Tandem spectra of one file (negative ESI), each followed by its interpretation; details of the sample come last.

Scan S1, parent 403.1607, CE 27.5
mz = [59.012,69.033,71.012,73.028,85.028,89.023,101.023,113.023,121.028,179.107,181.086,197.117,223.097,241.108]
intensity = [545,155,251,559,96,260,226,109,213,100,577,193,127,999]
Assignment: Best formula C20H25FN4O2S as [M-H]-; not identified further.
Peak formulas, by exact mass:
- 241.108 = C13H18FOS-
- 223.097 = C13H16FS-
- 197.117 = C9H15N3O2-•
- 181.086 = C8H11N3O2-•
- 121.028 = C5H3N3O-•
- 113.023 = C3H3N3O2-•

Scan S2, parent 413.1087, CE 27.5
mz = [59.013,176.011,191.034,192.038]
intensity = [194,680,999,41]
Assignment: Level 4: C20H19FN4O3S | [M-H]-.
Peak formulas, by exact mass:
- 191.034 = C11H8FS-

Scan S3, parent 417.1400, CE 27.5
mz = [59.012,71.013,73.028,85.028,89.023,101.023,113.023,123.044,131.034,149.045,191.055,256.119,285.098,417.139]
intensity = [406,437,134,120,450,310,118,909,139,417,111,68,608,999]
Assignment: Formula only (level 4): C20H23FN4O3S, [M-H]-.
Peak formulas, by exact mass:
- 417.139 = C20H22FN4O3S- precursor
- 285.098 = C14H18FO3S-
- 191.055 = C8H12FO2S-
- 149.045 = C6H10FOS-
- 131.034 = C6H8FS-
- 123.044 = C5H5N3O-•
- 113.023 = C3H3N3O2-•

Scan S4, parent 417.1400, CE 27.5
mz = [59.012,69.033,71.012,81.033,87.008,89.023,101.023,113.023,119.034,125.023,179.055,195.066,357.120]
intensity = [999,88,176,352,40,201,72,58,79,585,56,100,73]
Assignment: Formula only (level 4): C20H23FN4O3S, [M-H]-.
Peak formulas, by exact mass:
- 357.120 = C18H18FN4OS-
- 195.066 = C11H12FS-
- 179.055 = C7H12FO2S-
- 125.023 = C4H3N3O2-•
- 119.034 = C5H8FS-
- 81.033 = C3H3N3-•

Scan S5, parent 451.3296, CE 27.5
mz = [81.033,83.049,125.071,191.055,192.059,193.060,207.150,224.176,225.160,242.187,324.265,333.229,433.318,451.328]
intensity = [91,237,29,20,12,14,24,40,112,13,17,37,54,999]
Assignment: Ion formula C24H43N4O4-; adduct and structure open. Estimated probability 0.98.
Peak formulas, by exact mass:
- 451.328 = C24H43N4O4- precursor
- 242.187 = C12H24N3O2-
- 224.176 = C12H22N3O-
- 81.033 = C3H3N3-•

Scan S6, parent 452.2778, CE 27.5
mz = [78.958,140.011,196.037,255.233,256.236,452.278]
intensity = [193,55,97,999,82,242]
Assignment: Level 3: LPE 16:0 | C21H44NO7P | [M-H]-. Branching and the place of the chain on the backbone are not determined.
Peak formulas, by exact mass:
- 452.278 = C21H43NO7P- precursor
- 255.233 = C16H31O2-

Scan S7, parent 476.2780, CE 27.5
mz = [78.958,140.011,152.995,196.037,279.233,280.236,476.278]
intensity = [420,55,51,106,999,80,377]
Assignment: Level 3: LPE 18:2 | C23H44NO7P | [M-H]-.
Peak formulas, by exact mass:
- 476.278 = C23H43NO7P- precursor
- 279.233 = C18H31O2-

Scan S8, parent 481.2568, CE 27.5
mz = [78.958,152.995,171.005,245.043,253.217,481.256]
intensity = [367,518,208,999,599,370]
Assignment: Fragments are those of a lysophosphatidylglycerol. Mass fits LPG 16:1, C22H43O9P, as [M-H]-.

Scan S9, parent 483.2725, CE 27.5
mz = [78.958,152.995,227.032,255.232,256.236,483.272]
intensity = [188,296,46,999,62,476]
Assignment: lysophosphatidylglycerol; LPG 16:0; C22H45O9P; [M-H]-.

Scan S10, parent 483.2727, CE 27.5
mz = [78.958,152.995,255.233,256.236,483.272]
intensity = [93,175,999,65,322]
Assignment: Lipid: LPG 16:0 (C22H45O9P, [M-H]-). The spectrum gives chain length, not branching or attachment site.
Peak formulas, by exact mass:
- 483.272 = C22H44O9P- precursor
- 255.233 = C16H31O2-

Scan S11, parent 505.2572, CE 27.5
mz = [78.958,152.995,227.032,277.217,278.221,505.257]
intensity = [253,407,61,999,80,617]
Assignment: Fragments are those of a lysophosphatidylglycerol. Mass fits LPG 18:3, C24H43O9P, as [M-H]-.

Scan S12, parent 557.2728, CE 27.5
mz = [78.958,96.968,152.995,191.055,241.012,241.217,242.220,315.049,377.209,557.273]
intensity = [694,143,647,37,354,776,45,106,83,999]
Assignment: LPI 15:0, C24H47O12P, [M-H]-; lysophosphatidylinositol by its class-specific fragments.
Peak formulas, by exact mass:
- 557.273 = C24H46O12P- precursor
- 315.049 = C9H16O10P-
- 241.012 = C6H10O8P-

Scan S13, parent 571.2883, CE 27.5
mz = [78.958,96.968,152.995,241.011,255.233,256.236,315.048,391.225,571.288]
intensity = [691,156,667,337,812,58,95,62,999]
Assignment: lysophosphatidylinositol; LPI 16:0; C25H49O12P; [M-H]-.

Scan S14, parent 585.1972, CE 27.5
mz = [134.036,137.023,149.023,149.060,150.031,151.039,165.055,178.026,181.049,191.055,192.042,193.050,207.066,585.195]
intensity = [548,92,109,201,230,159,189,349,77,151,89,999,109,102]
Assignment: Formula only (level 4): C24H27FN10O7, [M-H]-.
Peak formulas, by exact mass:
- 585.195 = C24H26FN10O7- precursor
- 178.026 = C7H4N3O3-
- 150.031 = C6H4N3O2-
- 134.036 = C6H4N3O-

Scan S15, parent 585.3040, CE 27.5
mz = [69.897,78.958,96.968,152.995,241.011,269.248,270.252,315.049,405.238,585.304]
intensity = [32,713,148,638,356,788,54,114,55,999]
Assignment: Level 3: LPI 17:0 | C26H51O12P | [M-H]-.
Peak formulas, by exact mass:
- 585.304 = C26H50O12P- precursor
- 315.049 = C9H16O10P-

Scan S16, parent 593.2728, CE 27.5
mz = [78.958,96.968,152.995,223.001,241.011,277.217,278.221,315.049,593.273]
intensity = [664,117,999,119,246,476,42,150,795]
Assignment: [M-H]- of LPI 18:3, C27H47O12P (rule-based lipid annotation).
Peak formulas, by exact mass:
- 593.273 = C27H46O12P- precursor
- 315.049 = C9H16O10P-

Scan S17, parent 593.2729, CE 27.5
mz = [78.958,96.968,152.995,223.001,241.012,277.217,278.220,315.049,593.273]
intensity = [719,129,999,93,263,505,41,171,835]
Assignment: Level 3: LPI 18:3 | C27H47O12P | [M-H]-. The chain is known only by its carbons and double bonds.
Peak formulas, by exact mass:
- 593.273 = C27H46O12P- precursor
- 315.049 = C9H16O10P-
- 277.217 = C18H29O2-
- 241.012 = C6H10O8P-

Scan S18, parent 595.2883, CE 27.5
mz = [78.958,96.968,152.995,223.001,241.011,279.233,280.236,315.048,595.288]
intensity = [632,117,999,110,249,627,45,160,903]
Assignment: [M-H]- of LPI 18:2, C27H49O12P (rule-based lipid annotation). The chain is known only by its carbons and double bonds.
Peak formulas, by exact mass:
- 595.288 = C27H48O12P- precursor
- 279.233 = C18H31O2-

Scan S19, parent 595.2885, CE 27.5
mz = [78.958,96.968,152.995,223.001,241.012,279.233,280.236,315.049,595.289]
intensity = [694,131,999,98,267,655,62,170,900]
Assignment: [M-H]- of LPI 18:2, C27H49O12P (rule-based lipid annotation).
Peak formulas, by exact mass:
- 595.289 = C27H48O12P- precursor
- 315.049 = C9H16O10P-
- 279.233 = C18H31O2-
- 241.012 = C6H10O8P-

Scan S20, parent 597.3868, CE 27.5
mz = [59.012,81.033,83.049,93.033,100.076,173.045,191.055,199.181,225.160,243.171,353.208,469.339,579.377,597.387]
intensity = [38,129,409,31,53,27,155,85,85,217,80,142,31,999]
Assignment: C30H53N4O8-; most likely C30H54N4O8 as [M-H]-. No structure assigned. Estimated probability 0.96.
Peak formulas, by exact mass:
- 597.387 = C30H53N4O8- precursor
- 579.377 = C30H51N4O7-
- 469.339 = C24H45N4O5-
- 81.033 = C3H3N3-•
Chance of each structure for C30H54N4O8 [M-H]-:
- O=C(O)CCCCC(=O)NCCCCCCNC(=O)CCCCC(=O)NCCCCCCNC(=O)CCCCC(=O)O (in silico): 0.16
- O=C(O)CCCCCNC(=O)CCCCCNC(=O)CCCCCNC(=O)CCCCCNC(=O)CCCCC(=O)O: 0.07
- not listed: 0.77

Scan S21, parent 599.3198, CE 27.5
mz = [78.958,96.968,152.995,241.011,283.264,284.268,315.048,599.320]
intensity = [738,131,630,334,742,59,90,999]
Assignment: [M-H]- of LPI 18:0, C27H53O12P (rule-based lipid annotation).

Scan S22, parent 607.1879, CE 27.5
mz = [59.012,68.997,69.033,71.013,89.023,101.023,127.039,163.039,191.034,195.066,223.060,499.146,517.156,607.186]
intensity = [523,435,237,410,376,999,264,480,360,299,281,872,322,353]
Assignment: Formula only (level 4): C25H27F3N8O7, [M-H]-.
Peak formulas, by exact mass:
- 607.186 = C25H26F3N8O7- precursor
- 127.039 = C4H5N3O2-•
- 68.997 = CF3-

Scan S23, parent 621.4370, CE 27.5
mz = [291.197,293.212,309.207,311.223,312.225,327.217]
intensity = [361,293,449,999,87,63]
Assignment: Ion formula C36H61O8-; adduct and structure open. Estimated probability 0.98.
Peak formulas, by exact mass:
- 311.223 = C18H31O4-
- 309.207 = C18H29O4-
- 293.212 = C18H29O3-
- 291.197 = C18H27O3-

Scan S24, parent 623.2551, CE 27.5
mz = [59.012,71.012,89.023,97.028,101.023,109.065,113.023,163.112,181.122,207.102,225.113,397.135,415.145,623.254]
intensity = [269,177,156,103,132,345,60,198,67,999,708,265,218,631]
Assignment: Best formula C30H34F2N8O5 as [M-H]-; not identified further.
Peak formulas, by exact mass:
- 623.254 = C30H33F2N8O5- precursor
- 109.065 = C5H7N3-•
- 97.028 = C3H3N3O-•

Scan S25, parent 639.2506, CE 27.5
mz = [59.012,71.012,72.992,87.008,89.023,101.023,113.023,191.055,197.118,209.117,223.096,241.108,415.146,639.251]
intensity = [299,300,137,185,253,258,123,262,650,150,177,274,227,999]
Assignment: C27H34F3N8O7- fits the precursor and fragments; [M-H]- of C27H35F3N8O7. Structure not assigned.
Peak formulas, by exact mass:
- 639.251 = C27H34F3N8O7- precursor
- 191.055 = C6H6F3N4-
- 72.992 = F3O-

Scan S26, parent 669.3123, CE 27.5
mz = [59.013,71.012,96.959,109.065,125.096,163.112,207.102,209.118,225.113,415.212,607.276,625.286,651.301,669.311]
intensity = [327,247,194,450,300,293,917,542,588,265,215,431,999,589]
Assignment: Best formula C35H44F2N4O7 as [M-H]-; not identified further.
Peak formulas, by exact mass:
- 669.311 = C35H43F2N4O7- precursor
- 651.301 = C35H41F2N4O6-
- 625.286 = C33H39F2N4O6-
- 607.276 = C33H37F2N4O5-
- 209.118 = C10H15N3O2-•
- 207.102 = C10H13N3O2-•
- 163.112 = C9H13N3-•
- 109.065 = C5H7N3-•

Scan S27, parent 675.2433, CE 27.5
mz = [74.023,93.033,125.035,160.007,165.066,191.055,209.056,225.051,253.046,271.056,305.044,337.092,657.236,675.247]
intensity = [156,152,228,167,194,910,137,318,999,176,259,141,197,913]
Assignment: Best formula C27H43BrF2N8O5 as [M-H]-; not identified further.
Peak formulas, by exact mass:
- 675.247 = C27H42BrF2N8O5- precursor
- 657.236 = C27H40BrF2N8O4-
- 160.007 = C2H4F2NO5-
- 93.033 = C4H3N3-•

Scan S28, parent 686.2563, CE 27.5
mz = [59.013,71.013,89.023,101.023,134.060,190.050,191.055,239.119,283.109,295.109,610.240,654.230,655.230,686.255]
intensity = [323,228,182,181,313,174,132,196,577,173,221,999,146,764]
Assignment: C33H40N3O13-; most likely C33H41N3O13 as [M-H]-. No structure assigned. Estimated probability 0.95.
Peak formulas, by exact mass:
- 686.255 = C33H40N3O13- precursor
- 654.230 = C32H36N3O12-
- 295.109 = C17H15N2O3-
- 283.109 = C16H15N2O3-
- 239.119 = C15H15N2O-

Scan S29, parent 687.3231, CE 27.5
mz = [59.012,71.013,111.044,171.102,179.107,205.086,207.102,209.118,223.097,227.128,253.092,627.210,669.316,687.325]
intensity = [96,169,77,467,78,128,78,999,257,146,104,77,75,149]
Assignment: Formula C33H43F3N8O5 ([M-H]-), rings plus double bonds: 15. No structure assigned.
Peak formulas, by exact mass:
- 687.325 = C33H42F3N8O5- precursor
- 669.316 = C33H40F3N8O4-

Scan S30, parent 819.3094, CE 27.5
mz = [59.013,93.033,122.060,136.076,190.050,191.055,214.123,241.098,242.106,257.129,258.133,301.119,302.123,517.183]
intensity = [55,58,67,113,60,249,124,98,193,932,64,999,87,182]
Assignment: C41H47N4O14-; most likely C41H48N4O14 as [M-H]-. No structure assigned. Estimated probability 0.92.
Peak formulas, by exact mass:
- 517.183 = C25H29N2O10-
- 301.119 = C16H17N2O4-
- 257.129 = C15H17N2O2-
- 214.123 = C12H14N4-•
- 136.076 = C6H8N4-•
Chance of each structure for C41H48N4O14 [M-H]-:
- COC(=O)C1C(=O)c2c([nH]c(Cc3[nH]c(C=O)c(C)c3CCOC3OC(CO)C(O)C(O)C3O)c2C)C1c1[nH]c(C=C2NC(=O)C(C3CO3)=C2C)c(C)c1CCC(=O)O (in silico): 0.11
- not listed: 0.89

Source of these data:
Species named by the depositors: Hydrangea macrophylla
Instrument: Q Exactive
Title: Reference metabolome of Hydrangea macrophylla, several tissues, redundant spectra removed
